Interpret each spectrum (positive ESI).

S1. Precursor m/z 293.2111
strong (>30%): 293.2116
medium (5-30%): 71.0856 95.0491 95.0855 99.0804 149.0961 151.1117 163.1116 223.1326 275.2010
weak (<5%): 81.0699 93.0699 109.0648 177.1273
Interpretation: Ion formula C18H29O3+; adduct and structure open. Estimated probability 1.00. It comes off at 6.2 min.
Peaks: 71.0856: C5H11+ | 81.0699: C6H9+ | 93.0699: C7H9+ | 95.0491: C6H7O+ | 95.0855: C7H11+ | 99.0804: C6H11O+ | 109.0648: C7H9O+ | 149.0961: C10H13O+ | 151.1117: C10H15O+ | 163.1116: C11H15O+ | 177.1273: C12H17O+ | 223.1326: C13H19O3+ | 275.2010: C18H27O2+ | 293.2116: C18H29O3+ precursor

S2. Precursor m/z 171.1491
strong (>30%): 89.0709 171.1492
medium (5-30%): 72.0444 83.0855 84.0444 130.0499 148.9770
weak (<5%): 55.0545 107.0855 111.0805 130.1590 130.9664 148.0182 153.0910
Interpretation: Ion C9H19N2O+, likely [M+H]+ of C9H18N2O; structure open. Estimated probability 0.91. It comes off at 6.2 min.
Ranked candidates for C9H18N2O [M+H]+: 3-Cyclohexyl-1,1-dimethylurea, CN(C)C(=O)NC1CCCCC1, p=14% | other, p=86%
Peaks: 55.0545: C4H7+ | 72.0444: C3H6NO+ | 83.0855: C6H11+ | 84.0444: C4H6NO+ | 89.0709: C3H9N2O+ | 107.0855: C8H11+ | 171.1492: C9H19N2O+ precursor

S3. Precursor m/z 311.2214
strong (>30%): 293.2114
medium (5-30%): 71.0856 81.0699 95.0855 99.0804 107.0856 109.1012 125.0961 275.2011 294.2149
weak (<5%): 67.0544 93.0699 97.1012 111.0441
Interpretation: Ion formula C18H31O4+; adduct and structure open. Estimated probability 1.00. It comes off at 6.2 min.
Peaks: 67.0544: C5H7+ | 71.0856: C5H11+ | 81.0699: C6H9+ | 95.0855: C7H11+ | 97.1012: C7H13+ | 99.0804: C6H11O+ | 107.0856: C8H11+ | 109.1012: C8H13+ | 125.0961: C8H13O+ | 275.2011: C18H27O2+ | 293.2114: C18H29O3+

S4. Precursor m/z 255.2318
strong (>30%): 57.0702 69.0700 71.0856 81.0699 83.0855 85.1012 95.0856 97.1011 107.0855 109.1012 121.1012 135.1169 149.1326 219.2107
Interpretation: Ion formula C16H31O2+; adduct and structure open. Likely class: Fatty Acyls. Estimated probability 1.00. It comes off at 6.3 min.
Peaks: 57.0702: C4H9+ | 69.0700: C5H9+ | 71.0856: C5H11+ | 81.0699: C6H9+ | 83.0855: C6H11+ | 85.1012: C6H13+ | 95.0856: C7H11+ | 97.1011: C7H13+ | 107.0855: C8H11+ | 109.1012: C8H13+ | 121.1012: C9H13+ | 135.1169: C10H15+ | 219.2107: C16H27+

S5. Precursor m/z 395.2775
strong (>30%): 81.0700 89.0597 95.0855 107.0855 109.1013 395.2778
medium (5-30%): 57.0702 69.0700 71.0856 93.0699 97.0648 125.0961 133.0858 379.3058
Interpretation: Formula only (level 4): C23H38O5, [M+H]+. It comes off at 6.3 min.
Peaks: 57.0702: C4H9+ | 69.0700: C5H9+ | 71.0856: C5H11+ | 81.0700: C6H9+ | 93.0699: C7H9+ | 95.0855: C7H11+ | 97.0648: C6H9O+ | 107.0855: C8H11+ | 109.1013: C8H13+ | 125.0961: C8H13O+ | 395.2778: C23H39O5+ precursor

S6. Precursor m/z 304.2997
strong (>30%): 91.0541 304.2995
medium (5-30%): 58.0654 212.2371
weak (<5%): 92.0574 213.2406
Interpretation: [M]+ of C21H38N: Benzododecinium, CCCCCCCCCCCC[N+](C)(C)Cc1ccccc1, or an isomer much like it. Likely class: Benzene and substituted derivatives. Estimated probability 0.97. It comes off at 6.3 min.
Ranked candidates for C21H38N [M]+: Benzododecinium, CCCCCCCCCCCC[N+](C)(C)Cc1ccccc1, p=97% | other, p=3%
Peaks: 58.0654: C3H8N+ | 91.0541: C7H7+ | 212.2371: C14H30N+ | 304.2995: C21H38N+ precursor

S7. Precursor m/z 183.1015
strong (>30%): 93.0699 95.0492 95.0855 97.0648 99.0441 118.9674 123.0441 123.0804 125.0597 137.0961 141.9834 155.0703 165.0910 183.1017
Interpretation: Ion formula C10H15O3+; adduct and structure open. Estimated probability 1.00. It comes off at 6.3 min.
Peaks: 93.0699: C7H9+ | 95.0492: C6H7O+ | 95.0855: C7H11+ | 97.0648: C6H9O+ | 99.0441: C5H7O2+ | 123.0441: C7H7O2+ | 123.0804: C8H11O+ | 125.0597: C7H9O2+ | 137.0961: C9H13O+ | 155.0703: C8H11O3+ | 165.0910: C10H13O2+ | 183.1017: C10H15O3+ precursor

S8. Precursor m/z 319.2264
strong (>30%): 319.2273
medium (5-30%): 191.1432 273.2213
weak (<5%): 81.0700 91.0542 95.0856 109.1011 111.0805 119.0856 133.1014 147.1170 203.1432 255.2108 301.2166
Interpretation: Ion formula C20H31O3+; adduct and structure open. Estimated probability 1.00. It comes off at 6.3 min.
Peaks: 81.0700: C6H9+ | 91.0542: C7H7+ | 95.0856: C7H11+ | 109.1011: C8H13+ | 111.0805: C7H11O+ | 119.0856: C9H11+ | 133.1014: C10H13+ | 147.1170: C11H15+ | 191.1432: C13H19O+ | 203.1432: C14H19O+ | 255.2108: C19H27+ | 273.2213: C19H29O+ | 301.2166: C20H29O2+ | 319.2273: C20H31O3+ precursor

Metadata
Source given for the study: built environment
Acquired on: Q Exactive
Material: metal surface swab
Setting: teaching building
Method: C18 positive ESI Q Exactive Plus
Surface location: water_fountain
Extract: 50% ethanol
Data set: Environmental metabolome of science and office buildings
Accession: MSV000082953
